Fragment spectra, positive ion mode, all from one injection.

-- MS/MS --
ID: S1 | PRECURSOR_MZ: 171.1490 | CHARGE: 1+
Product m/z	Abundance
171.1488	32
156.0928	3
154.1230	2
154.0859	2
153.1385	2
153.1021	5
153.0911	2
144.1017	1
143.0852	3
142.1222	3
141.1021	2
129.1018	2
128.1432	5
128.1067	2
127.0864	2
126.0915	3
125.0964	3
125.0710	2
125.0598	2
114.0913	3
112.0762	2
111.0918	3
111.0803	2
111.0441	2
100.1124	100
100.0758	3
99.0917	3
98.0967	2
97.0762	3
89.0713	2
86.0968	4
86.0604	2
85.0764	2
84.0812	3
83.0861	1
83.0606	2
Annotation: C9H19N2O+; most likely C9H18N2O as [M+H]+. No structure assigned. Observed at 29 s.

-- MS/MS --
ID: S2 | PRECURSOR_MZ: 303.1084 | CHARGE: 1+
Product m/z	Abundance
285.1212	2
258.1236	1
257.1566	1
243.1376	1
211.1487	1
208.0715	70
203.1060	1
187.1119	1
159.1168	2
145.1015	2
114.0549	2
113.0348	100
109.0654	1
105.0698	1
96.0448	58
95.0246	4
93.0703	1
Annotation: Formula C14H14N4O4 ([M+H]+), rings plus double bonds: 10. No structure assigned. Observed at 112 s.

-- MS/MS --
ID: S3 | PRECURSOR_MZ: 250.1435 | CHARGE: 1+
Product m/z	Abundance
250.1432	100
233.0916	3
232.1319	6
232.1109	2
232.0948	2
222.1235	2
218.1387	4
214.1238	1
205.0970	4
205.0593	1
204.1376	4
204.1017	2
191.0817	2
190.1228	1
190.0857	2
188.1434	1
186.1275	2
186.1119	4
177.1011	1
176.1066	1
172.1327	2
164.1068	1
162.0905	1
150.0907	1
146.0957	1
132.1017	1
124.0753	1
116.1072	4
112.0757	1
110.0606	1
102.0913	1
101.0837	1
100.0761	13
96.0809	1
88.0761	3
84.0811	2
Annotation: Composition C14H20NO3+; not identified further. Observed at 139 s.

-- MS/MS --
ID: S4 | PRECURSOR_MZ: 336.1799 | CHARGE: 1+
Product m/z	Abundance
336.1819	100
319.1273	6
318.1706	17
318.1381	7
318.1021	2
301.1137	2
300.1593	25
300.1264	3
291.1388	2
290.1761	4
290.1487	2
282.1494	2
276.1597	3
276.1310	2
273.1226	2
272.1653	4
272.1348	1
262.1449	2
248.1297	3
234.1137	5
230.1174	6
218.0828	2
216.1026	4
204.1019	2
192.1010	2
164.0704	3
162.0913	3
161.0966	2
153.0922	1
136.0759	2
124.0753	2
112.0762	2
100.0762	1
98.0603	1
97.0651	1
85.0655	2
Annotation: C18H26NO5+; most likely C18H25NO5 as [M+H]+. No structure assigned. Observed at 148 s.

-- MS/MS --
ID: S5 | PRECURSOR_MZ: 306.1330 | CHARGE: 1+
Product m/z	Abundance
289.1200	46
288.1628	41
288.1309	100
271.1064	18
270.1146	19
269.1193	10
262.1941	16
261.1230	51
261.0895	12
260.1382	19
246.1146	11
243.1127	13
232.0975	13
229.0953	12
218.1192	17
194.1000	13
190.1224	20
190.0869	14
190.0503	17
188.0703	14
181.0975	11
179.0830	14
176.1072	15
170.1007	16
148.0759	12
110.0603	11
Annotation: Not annotated. Observed at 148 s.

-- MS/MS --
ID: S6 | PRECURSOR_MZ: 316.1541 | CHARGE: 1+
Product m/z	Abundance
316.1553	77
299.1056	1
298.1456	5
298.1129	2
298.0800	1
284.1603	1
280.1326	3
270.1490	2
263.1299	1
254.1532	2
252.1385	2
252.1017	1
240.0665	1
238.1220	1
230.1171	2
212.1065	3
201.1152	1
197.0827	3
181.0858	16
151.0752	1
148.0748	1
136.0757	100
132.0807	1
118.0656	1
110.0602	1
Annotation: Composition C18H22NO4+; not identified further. Observed at 149 s.

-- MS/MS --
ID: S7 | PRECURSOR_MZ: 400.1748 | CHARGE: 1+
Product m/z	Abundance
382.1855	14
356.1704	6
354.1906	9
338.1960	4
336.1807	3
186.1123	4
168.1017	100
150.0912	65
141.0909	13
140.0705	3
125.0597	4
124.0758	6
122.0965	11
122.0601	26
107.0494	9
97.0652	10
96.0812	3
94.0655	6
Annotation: Ion C22H26NO6+; neutral C22H25NO6, RDBE 11; structure open. Observed at 157 s.

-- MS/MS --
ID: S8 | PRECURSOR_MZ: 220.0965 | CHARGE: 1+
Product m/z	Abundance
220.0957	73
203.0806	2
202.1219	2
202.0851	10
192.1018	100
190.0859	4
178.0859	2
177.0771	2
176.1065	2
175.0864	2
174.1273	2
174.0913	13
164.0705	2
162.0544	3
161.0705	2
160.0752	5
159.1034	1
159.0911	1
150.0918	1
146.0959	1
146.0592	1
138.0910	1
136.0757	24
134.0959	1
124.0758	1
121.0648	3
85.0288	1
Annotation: Composition C12H14NO3+; not identified further. Observed at 158 s.

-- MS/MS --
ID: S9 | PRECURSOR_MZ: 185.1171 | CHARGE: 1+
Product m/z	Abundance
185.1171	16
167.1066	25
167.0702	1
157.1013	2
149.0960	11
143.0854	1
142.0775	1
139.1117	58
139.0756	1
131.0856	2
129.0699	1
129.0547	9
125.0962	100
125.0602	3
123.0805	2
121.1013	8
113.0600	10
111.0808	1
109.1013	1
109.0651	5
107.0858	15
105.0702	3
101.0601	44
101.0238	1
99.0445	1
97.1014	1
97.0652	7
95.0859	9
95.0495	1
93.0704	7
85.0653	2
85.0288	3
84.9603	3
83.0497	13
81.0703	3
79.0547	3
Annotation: Composition C10H17O3+; not identified further. Observed at 181 s.

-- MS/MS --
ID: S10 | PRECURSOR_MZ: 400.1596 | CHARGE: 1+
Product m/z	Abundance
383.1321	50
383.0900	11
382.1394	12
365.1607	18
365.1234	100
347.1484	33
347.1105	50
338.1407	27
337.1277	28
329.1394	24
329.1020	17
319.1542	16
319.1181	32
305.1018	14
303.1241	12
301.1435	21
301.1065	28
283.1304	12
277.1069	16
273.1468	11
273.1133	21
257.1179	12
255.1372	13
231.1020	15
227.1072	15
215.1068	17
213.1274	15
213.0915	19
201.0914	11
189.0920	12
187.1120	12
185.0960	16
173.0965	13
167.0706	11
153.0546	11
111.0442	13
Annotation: C18H26NO9+; most likely C18H22O9 as [M+NH4]+. No structure assigned. Observed at 183 s.

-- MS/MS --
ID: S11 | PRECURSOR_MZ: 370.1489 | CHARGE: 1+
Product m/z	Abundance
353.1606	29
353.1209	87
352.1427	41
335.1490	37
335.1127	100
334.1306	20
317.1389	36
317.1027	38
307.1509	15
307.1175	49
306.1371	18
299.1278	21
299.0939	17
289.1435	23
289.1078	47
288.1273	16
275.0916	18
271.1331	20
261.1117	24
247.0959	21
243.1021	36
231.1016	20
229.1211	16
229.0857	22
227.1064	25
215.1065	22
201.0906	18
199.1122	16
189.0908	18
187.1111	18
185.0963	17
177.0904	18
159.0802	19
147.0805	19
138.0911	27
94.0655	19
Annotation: Composition C17H24NO8+; not identified further. Observed at 185 s.

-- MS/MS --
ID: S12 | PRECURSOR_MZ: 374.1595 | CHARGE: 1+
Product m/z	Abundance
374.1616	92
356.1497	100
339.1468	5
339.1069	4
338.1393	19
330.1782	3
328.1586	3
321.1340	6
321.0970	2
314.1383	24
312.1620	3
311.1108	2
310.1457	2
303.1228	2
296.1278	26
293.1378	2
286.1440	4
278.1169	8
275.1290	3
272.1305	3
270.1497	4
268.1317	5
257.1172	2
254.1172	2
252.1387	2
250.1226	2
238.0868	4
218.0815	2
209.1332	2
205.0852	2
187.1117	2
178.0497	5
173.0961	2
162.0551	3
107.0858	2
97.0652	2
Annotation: Composition C20H24NO6+; not identified further. Observed at 196 s.

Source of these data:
Source given for the study: environmental samples
Instrument: Q Exactive
Preparation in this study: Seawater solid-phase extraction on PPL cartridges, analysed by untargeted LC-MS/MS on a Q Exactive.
Extract: PPL solid-phase extraction
Material: coastal sea water DOM
Study: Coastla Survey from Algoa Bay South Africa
